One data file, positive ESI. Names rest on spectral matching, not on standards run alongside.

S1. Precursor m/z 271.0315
"68.0499","4"
"70.0655","3"
"84.0809","2"
"86.0966","2"
"92.0495","15" "C6H6N+ (*c1ccc(N)cc1)"
"108.0444","34" "C6H6NO+"
"110.0601","4" "C6H8NO+"
"112.1121","2"
"116.0277","2" "C3H6N3S+"
"154.0863","2"
"156.0115","100" "C6H6NO2S+ (*S(=O)(=O)c1ccc(N)cc1)"
"174.0221","3"
"225.0695","2"
"271.0316","9" "C9H11N4O2S2+ (precursor)"
Interpretation: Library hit: sulfamethizole; C9H10N4O2S2; [M+H]+; Cc1nnc(NS(=O)(=O)c2ccc(N)cc2)s1. Belongs to Benzene and substituted derivatives. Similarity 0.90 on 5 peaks. tR 2.0 min.

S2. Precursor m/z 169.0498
"67.0546","5" "C5H7+"
"69.0702","3"
"71.0494","4" "C4H7O+"
"79.0545","9" "C6H7+"
"81.0337","7" "C5H5O+"
"81.0701","24" "C6H9+"
"83.0494","4"
"84.0810","3"
"93.0700","3"
"95.0493","3"
"95.0856","28"
"97.0648","4" "C6H9O+"
"99.0441","7" "C5H7O2+"
"105.0699","9"
"107.0856","7"
"109.0285","36" "C6H5O2+"
"109.0649","100"
"110.0683","3"
"111.0078","4" "C5H3O3+"
"111.0441","55" "C6H7O2+"
"113.0589","3"
"123.0805","78"
"123.1167","8"
"124.0758","4"
"125.0600","7" "C7H9O2+"
"125.1018","24"
"126.0312","19" "C6H6O3+•"
"133.0647","4"
"141.0547","87" "C7H9O3+"
"141.0909","13"
"142.0574","3"
"151.0397","4"
"151.0755","37"
"154.0260","5"
"155.0341","3"
"169.0499","54" "C8H9O4+ (precursor)"
Interpretation: C8H9O4+; most likely C8H8O4 as [M+H]+. No structure assigned. Estimated probability 0.95. tR 1.7 min.
Ranked candidates for C8H8O4 [M+H]+: 2,6-Dimethoxyquinone, COC1=CC(=O)C=C(OC)C1=O: 0.18 | 2,5-Dimethoxy-1,4-benzoquinone, COC1=CC(=O)C(OC)=CC1=O: 0.14 | 4,5-dimethoxycyclohexa-3,5-diene-1,2-dione, COC1=CC(=O)C(=O)C=C1OC: 0.05 | 3,5-dimethoxycyclohexa-3,5-diene-1,2-dione, COC1=CC(=O)C(=O)C(OC)=C1: 0.04 | none of these: 0.59

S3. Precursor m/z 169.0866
"55.0547","4"
"67.0546","6" "C5H7+"
"69.0702","4"
"71.0495","4" "C4H7O+"
"79.0544","10" "C6H7+"
"81.0337","6" "C5H5O+"
"81.0701","27" "C6H9+"
"83.0492","4" "C5H7O+"
"84.0810","4"
"95.0493","5" "C6H7O+"
"95.0856","30" "C7H11+"
"97.0648","4"
"105.0700","10" "C8H9+"
"107.0856","8" "C8H11+"
"109.0285","37" "C6H5O2+"
"109.0649","100" "C7H9O+"
"109.1013","4"
"110.0683","3"
"111.0077","4" "C5H3O3+"
"111.0441","55" "C6H7O2+"
"113.0588","7" "C6H9O2+"
"123.0805","76" "C8H11O+"
"123.1167","10"
"124.0757","5"
"125.0597","7" "C7H9O2+"
"125.1020","9"
"126.0312","18" "C6H6O3+•"
"126.0661","5"
"133.0649","6" "C9H9O+"
"141.0546","93" "C7H9O3+"
"141.0910","15" "C8H13O2+"
"142.0575","4"
"151.0398","4"
"151.0755","40" "C9H11O2+"
"154.0262","8"
"169.0868","11" "C9H13O3+ (precursor)"
Interpretation: Composition C9H13O3+; not identified further. Estimated probability 1.00. tR 1.6 min.

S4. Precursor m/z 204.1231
"60.0449","3"
"67.0545","2"
"69.0703","5" "C5H9+"
"71.0859","4"
"79.0544","9" "C6H7+"
"81.0701","20" "C6H9+"
"84.0809","24" "C5H10N+"
"85.0287","4"
"86.0966","41" "C5H12N+"
"91.0541","2"
"95.0856","20" "C7H11+"
"99.0805","3"
"101.0233","3"
"105.0699","9" "C8H9+"
"106.0499","14" "C3H8NO3+"
"107.0854","4"
"109.1014","3"
"119.0857","5"
"120.0809","5" "C8H10N+"
"123.0805","100" "C8H11O+"
"124.0839","3"
"129.1023","9"
"132.1016","4"
"133.1010","4"
"140.1435","2"
"141.0910","39" "C8H13O2+"
"146.0601","2"
"149.1075","2"
"151.0755","28" "C9H11O2+"
"151.1123","2"
"158.1178","19" "C8H16NO2+"
"159.0443","11"
"159.1169","5"
"169.0861","32" "C9H13O3+"
"187.0966","72" "C9H15O4+"
"188.0707","3"
Interpretation: Composition C9H18NO4+; not identified further. Estimated probability 0.99. tR 2.0 min.

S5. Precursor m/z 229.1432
"69.0702","2"
"70.0655","9"
"71.0495","9" "C4H7O+"
"72.0811","5"
"81.0700","3"
"84.0809","7"
"86.0965","10"
"93.0699","7" "C7H9+"
"95.0492","71" "C6H7O+"
"95.0855","6" "C7H11+"
"96.0525","2"
"99.0441","100" "C5H7O2+"
"100.0511","7"
"105.0699","6" "C8H9+"
"107.0492","3"
"107.0856","3"
"109.0648","28" "C7H9O+"
"109.1012","4"
"111.0804","4"
"116.0707","6"
"129.1022","5"
"130.0651","3"
"133.1012","9"
"135.0804","14" "C9H11O+"
"138.0914","3"
"147.1170","2"
"151.1118","15" "C10H15O+"
"153.0911","26" "C9H13O2+"
"169.1224","32" "C10H17O2+"
"170.1162","3"
"175.1116","4" "C12H15O+"
"183.0917","47"
"184.0955","3"
"188.0708","3"
"193.1223","5" "C12H17O2+"
"211.1329","10" "C12H19O3+"
Interpretation: C12H21O4+; most likely C12H20O4 as [M+H]+. No structure assigned. Estimated probability 0.93. tR 1.9 min.
Ranked candidates for C12H20O4 [M+H]+: 11-hydroxydodecane-2,5,8-trione, CC(=O)CCC(=O)CCC(=O)CCC(C)O: 0.10 | none of these: 0.90

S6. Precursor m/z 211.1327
"69.0703","3"
"71.0495","12" "C4H7O+"
"81.0701","2"
"84.0810","5"
"93.0700","8" "C7H9+"
"95.0492","38" "C6H7O+"
"95.0856","4" "C7H11+"
"97.0760","2"
"99.0441","100" "C5H7O2+"
"105.0699","3"
"107.0856","3"
"109.0649","22" "C7H9O+"
"109.1012","3"
"111.0805","3"
"114.0663","5"
"123.0805","2"
"133.1013","9"
"135.0805","14" "C9H11O+"
"139.0865","3"
"147.1169","2"
"150.0914","9"
"151.0864","6"
"151.1119","11" "C10H15O+"
"153.0912","14" "C9H13O2+"
"167.1181","5"
"168.1019","4"
"169.1225","26" "C10H17O2+"
"175.1117","4"
"193.0989","2"
"193.1216","4"
Interpretation: Composition C12H19O3+; not identified further. Estimated probability 1.00. tR 1.9 min.

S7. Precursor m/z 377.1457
"57.0340","7" "C3H5O+"
"61.0289","3" "C2H5O2+"
"69.0339","12" "C4H5O+"
"70.0655","4"
"71.0131","3" "C3H3O2+"
"71.0495","4" "C4H7O+"
"73.0287","2" "C3H5O2+"
"75.0444","3" "C3H7O2+"
"81.0337","5" "C5H5O+"
"84.0810","4"
"86.0966","4"
"99.0441","9" "C5H7O2+"
"116.0707","2"
"117.0547","2" "C5H9O3+"
"172.0871","7" "C10H10N3+"
"200.0813","3" "C11H10N3O+"
"216.0771","6" "C11H10N3O2+"
"243.0877","100"
"244.0915","5"
"301.1331","4"
"359.1345","5" "C17H19N4O5+"
"360.1725","3"
"377.1458","91" "C17H21N4O6+ (precursor)"
Interpretation: C17H20N4O6, seen as [M+H]+. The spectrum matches Riboflavin, Cc1cc2nc3c(=O)[nH]c(=O)nc-3n(CC(O)C(O)C(O)CO)c2cc1C (MSI level 2). Isomers are not excluded. Compound class: Organoheterocyclic compounds / Pteridines and derivatives. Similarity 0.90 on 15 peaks. tR 2.0 min.

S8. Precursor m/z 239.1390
"70.0655","2"
"84.0809","4" "C5H10N+"
"134.0601","14" "C8H8NO+"
"140.0707","10" "C7H10NO2+"
"151.0866","4" "C8H11N2O+"
"152.0707","100" "C8H10NO2+"
"153.0742","3"
"169.0973","7" "C8H13N2O2+"
"179.1181","7" "C10H15N2O+"
"221.1278","3"
"239.1389","64" "C12H19N2O3+ (precursor)"
Interpretation: C12H19N2O3+; most likely C12H18N2O3 as [M+H]+. No structure assigned. Likely class: Pyridines and derivatives. Estimated probability 0.97. tR 1.5 min.
Ranked candidates for C12H18N2O3 [M+H]+: CCCC(=O)NCc1c(CO)cnc(C)c1O (in silico): 0.07 | Cc1ncc(CO)c(CNC(=O)C(C)C)c1O: 0.05 | none of these: 0.88

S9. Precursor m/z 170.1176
"55.0548","9" "C4H7+"
"67.0546","16" "C5H7+"
"69.0702","13" "C5H9+"
"71.0495","9" "C4H7O+"
"79.0545","11" "C6H7+"
"81.0701","14" "C6H9+"
"82.0654","7" "C5H8N+"
"83.0857","5" "C6H11+"
"85.0649","40" "C5H9O+"
"86.0966","5" "C5H12N+"
"93.0699","13" "C7H9+"
"95.0856","83" "C7H11+"
"96.0445","9" "C5H6NO+"
"96.0808","4" "C6H10N+"
"96.0889","6"
"97.0649","21" "C6H9O+"
"99.0441","23" "C5H7O2+"
"105.0699","10" "C8H9+"
"107.0856","9" "C8H11+"
"109.0648","8" "C7H9O+"
"110.0601","76" "C6H8NO+"
"110.0965","32" "C7H12N+"
"111.0442","6" "C6H7O2+"
"113.0962","10" "C7H13O+"
"123.0805","64" "C8H11O+"
"124.0839","12"
"125.0598","8" "C7H9O2+"
"125.0962","6" "C8H13O+"
"127.1118","18" "C8H15O+"
"138.0623","8"
"138.0914","100" "C8H12NO+"
"140.1070","53" "C8H14NO+"
"141.0548","7"
"147.0674","5"
"151.0755","15"
"170.1176","78" "C9H16NO2+ (precursor)"
Interpretation: Composition C9H16NO2+; not identified further. Estimated probability 1.00. tR 1.9 min.

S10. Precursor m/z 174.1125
"57.0704","4" "C4H9+"
"58.0656","2"
"69.0703","8" "C5H9+"
"71.0495","3"
"72.0811","5" "C4H10N+"
"84.0809","2"
"85.0649","3"
"90.0550","6" "C3H8NO2+"
"93.0700","2"
"95.0856","10" "C7H11+"
"97.0649","6" "C6H9O+"
"110.0601","4"
"110.0965","3"
"111.0804","3"
"126.0914","5" "C7H12NO+"
"127.0950","2"
"128.1069","3"
"138.0913","6" "C8H12NO+"
"139.0754","5" "C8H11O2+"
"146.0600","3"
"151.0249","2"
"156.1021","100" "C8H14NO2+"
"156.1380","11"
"157.1058","3"
"174.1124","5" "C8H16NO3+ (precursor)"
Interpretation: C8H16NO3+; most likely C8H15NO3 as [M+H]+. No structure assigned. Estimated probability 0.93. tR 1.5 min.

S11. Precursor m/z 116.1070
"55.0548","1" "C4H7+"
"56.9654","2"
"57.0340","2" "C3H5O+"
"57.0704","2" "C4H9+"
"69.0703","25" "C5H9+"
"70.0655","9" "C4H8N+"
"70.0735","3"
"71.0495","2" "C4H7O+"
"71.0859","16" "C5H11+"
"72.0811","1"
"73.0651","6" "C4H9O+"
"74.0603","22" "C3H8NO+"
"81.0701","1"
"86.0602","2" "C4H8NO+"
"88.0758","15" "C4H10NO+"
"97.0649","3"
"98.0682","1"
"98.0966","1"
"99.0805","3" "C6H11O+"
"116.1070","100" "C6H14NO+ (precursor)"
Interpretation: Composition C6H14NO+; not identified further. Likely class: Fatty Acyls. Estimated probability 1.00. tR 2.1 min.

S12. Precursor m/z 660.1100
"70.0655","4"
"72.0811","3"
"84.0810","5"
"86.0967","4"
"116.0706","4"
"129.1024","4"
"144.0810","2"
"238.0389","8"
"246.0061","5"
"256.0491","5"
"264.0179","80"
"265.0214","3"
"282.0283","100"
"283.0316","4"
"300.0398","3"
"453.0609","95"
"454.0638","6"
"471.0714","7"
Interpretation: Unassigned. tR 1.7 min.

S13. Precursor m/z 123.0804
"56.9653","31"
"67.0546","8" "C5H7+"
"70.0129","13"
"79.0181","100" "C5H3O+"
"79.0545","8" "C6H7+"
"81.0701","8" "C6H9+"
"88.0233","57"
"95.0492","14" "C6H7O+"
"95.0856","15" "C7H11+"
"97.0284","2"
"105.0699","3"
"123.0805","21" "C8H11O+ (precursor)"
Interpretation: C8H11O+; most likely C8H10O as [M+H]+. No structure assigned. Estimated probability 0.98. tR 1.9 min.

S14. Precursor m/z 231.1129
"72.0811","8"
"74.0239","5" "C2H4NO2+"
"86.0965","8"
"102.0550","4" "C4H8NO2+"
"114.0550","2"
"118.0499","2"
"130.0508","2"
"130.0651","17" "C9H8N+ indolylmethyl (quinolinium)"
"143.0730","2"
"144.0809","42" "C10H10N+"
"146.0601","11" "C9H8NO+"
"146.0964","8"
"154.0652","6" "C11H8N+"
"157.0889","2"
"158.0966","100" "C11H12N+"
"159.1013","4"
"168.0808","18" "C12H10N+"
"170.0965","4" "C12H12N+"
"185.1074","6" "C12H13N2+"
"187.1229","3" "C12H15N2+"
"188.0706","30" "C11H10NO2+"
"202.0862","3"
"214.0863","30" "C13H12NO2+"
"231.1128","22" "C13H15N2O2+ (precursor)"
Interpretation: C13H14N2O2, seen as [M+H]+. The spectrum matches Tetrahydroharman-3-carboxylic acid, CC1NC(C(=O)O)Cc2c1[nH]c1ccccc21 (MSI level 2). (Harmala alkaloids). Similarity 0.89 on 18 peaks. tR 1.7 min.

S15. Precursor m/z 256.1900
"69.0703","2" "C5H9+"
"70.0655","8" "C4H8N+"
"72.0811","6" "C4H10N+"
"82.0652","1" "C5H8N+"
"84.0809","8" "C5H10N+"
"86.0965","6" "C5H12N+"
"96.0808","3" "C6H10N+"
"98.0965","22" "C6H12N+"
"99.0440","1" "C5H7O2+"
"107.0855","1" "C8H11+"
"110.0713","4"
"114.0663","2"
"115.0390","5" "C5H7O3+"
"116.0706","2" "C5H10NO2+"
"123.0440","3" "C7H7O2+"
"124.1122","2" "C8H14N+"
"125.0708","1"
"125.0958","2" "C8H13O+"
"129.1022","1"
"130.0862","1" "C6H12NO2+"
"132.0765","2"
"148.1119","1"
"158.1176","3" "C8H16NO2+"
"166.0862","1"
"184.1333","1" "C10H18NO2+"
"191.1185","1"
"209.1643","2"
"210.1611","10"
"220.1697","7" "C14H22NO+"
"227.1755","3"
"237.1251","1"
"238.1069","2"
"238.1546","4"
"238.1800","14" "C14H24NO2+"
"241.0820","1"
"256.1904","100" "C14H26NO3+ (precursor)"
Interpretation: C14H26NO3+; most likely C14H25NO3 as [M+H]+. No structure assigned. Estimated probability 0.88. tR 1.6 min.

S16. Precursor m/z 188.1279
"55.0547","2"
"69.0702","4"
"82.0653","4" "C5H8N+"
"83.0857","5" "C6H11+"
"93.0699","3"
"95.0855","7" "C7H11+"
"96.0444","5" "C5H6NO+"
"96.0808","5" "C6H10N+"
"97.0648","3"
"110.0601","9" "C6H8NO+"
"110.0964","45" "C7H12N+"
"138.0913","100" "C8H12NO+"
"139.0947","4"
"140.1069","12" "C8H14NO+"
"142.1228","2"
"156.1021","38" "C8H14NO2+"
"170.1176","49" "C9H16NO2+"
"171.1211","2"
Interpretation: C9H18NO3+; most likely C9H17NO3 as [M+H]+. No structure assigned. Estimated probability 0.99. tR 2.1 min.

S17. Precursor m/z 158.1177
"55.0548","6" "C4H7+"
"69.0702","14" "C5H9+"
"70.0655","2"
"83.0492","1"
"83.0857","1"
"84.0808","1"
"95.0856","2"
"97.0648","47" "C6H9O+"
"97.1012","11" "C7H13+"
"98.0682","1"
"112.1120","2"
"140.1069","4" "C8H14NO+"
"158.1177","100" "C8H16NO2+ (precursor)"
Interpretation: Composition C8H16NO2+; not identified further. Estimated probability 1.00. tR 1.8 min.

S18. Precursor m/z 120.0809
"55.0548","1"
"56.0501","2" "C3H6N+"
"67.0547","1" "C5H7+"
"74.0604","3"
"77.0550","2"
"79.0546","6" "C6H7+"
"84.0810","1"
"91.0543","13" "C7H7+"
"92.0496","1" "C6H6N+"
"92.0576","2"
"93.0700","17" "C7H9+"
"95.0493","3"
"102.0913","2"
"103.0543","22" "C8H7+"
"105.0698","3"
"117.0699","1"
"120.0809","100" "C8H10N+ (precursor)"
Interpretation: Composition C8H10N+; not identified further. Estimated probability 1.00. tR 2.1 min.

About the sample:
Source: Homo sapiens
Acquired on: Q Exactive
Sample metadata: extract: ethanol-water (9:1); method: C18 positive ESI, Q Exactive; material: feces; clinical group: healthy
Title: Amerindians UrbanizationGradient
Repository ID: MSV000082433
